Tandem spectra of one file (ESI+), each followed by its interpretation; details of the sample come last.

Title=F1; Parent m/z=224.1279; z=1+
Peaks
58.0656	5 C3H8N+
79.0543	4 C6H7+
93.0699	13 C7H9+
113.9635	6
121.0646	8 C8H9O+
141.9583	7
155.9746	5
159.9693	7
165.0545	15 C9H9O3+
180.1017	100 C10H14NO2+
200.9722	3
224.1281	39 precursor
Result: The ion is C12H18NO3+. tR 142 s.

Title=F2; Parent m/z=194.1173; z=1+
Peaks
58.0655	18 C3H8N+
59.0496	2
89.0598	4
107.0488	3 C7H7O+
135.0439	52 C8H7O2+
136.0474	4
138.0658	2
141.9698	2
145.0282	7
149.0595	3 C9H9O2+
170.9729	3
177.0545	10
194.1173	100 precursor
Result: The ion is C11H16NO2+. tR 141 s.
Ranked candidates for C11H16NO2 [M]+: 0.15 (4-carboxyphenyl)methyl-trimethylazanium, C[N+](C)(C)Cc1ccc(C(=O)O)cc1; 0.85 something else

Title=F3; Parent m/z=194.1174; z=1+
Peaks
58.0656	15 C3H8N+
89.0597	3
107.0491	2 C7H7O+
135.0440	50 C8H7O2+
136.0472	5
145.0287	5
149.0597	2
170.9725	2
177.0544	8
194.1174	100 precursor
Result: The ion is C11H16NO2+. tR 152 s.
Ranked candidates for C11H16NO2 [M]+: 0.15 (4-carboxyphenyl)methyl-trimethylazanium, C[N+](C)(C)Cc1ccc(C(=O)O)cc1; 0.85 something else

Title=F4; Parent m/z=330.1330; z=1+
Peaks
65.0409	4
101.8607	4
180.9682	5
198.0903	45 C13H12NO+
199.0941	4
240.1023	10 C15H14NO2+
266.0807	25 C16H12NO3+
298.1067	89 C17H16NO4+
299.1092	21
312.1208	45 C18H18NO4+
313.1271	18
330.1329	100 precursor
Result: Likely formula C18H19NO5 ([M+H]+, ion C18H20NO5+). tR 139 s.

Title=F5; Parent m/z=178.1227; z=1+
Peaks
58.0656	20 C3H8N+
59.0734	2
88.0216	1
91.0542	12 C7H7+
119.0490	48 C8H7O+
120.0524	4
128.9506	2
178.1225	100 precursor
Result: The ion is C11H16NO+. Class: Benzene and substituted derivatives. tR 146 s.
Ranked candidates for C11H16NO [M]+: 0.34 (3-formylphenyl)methyl-trimethylazanium, C[N+](C)(C)Cc1cccc(C=O)c1; 0.27 (2-formylphenyl)methyl-trimethylazanium, C[N+](C)(C)Cc1ccccc1C=O; 0.16 trimethyl(phenacyl)azanium, C[N+](C)(C)CC(=O)c1ccccc1; 0.04 (4-formylphenyl)methyl-trimethylazanium, C[N+](C)(C)Cc1ccc(C=O)cc1; 0.19 something else

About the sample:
Source: Mus musculus
MS platform: Q Exactive
Material: feces
Method: C18 UHPLC, Q Exactive, positive mode
Strain: C57BL/6N
Run type: standard
Data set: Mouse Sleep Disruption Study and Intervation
Keywords: Sleep Disruption
MassIVE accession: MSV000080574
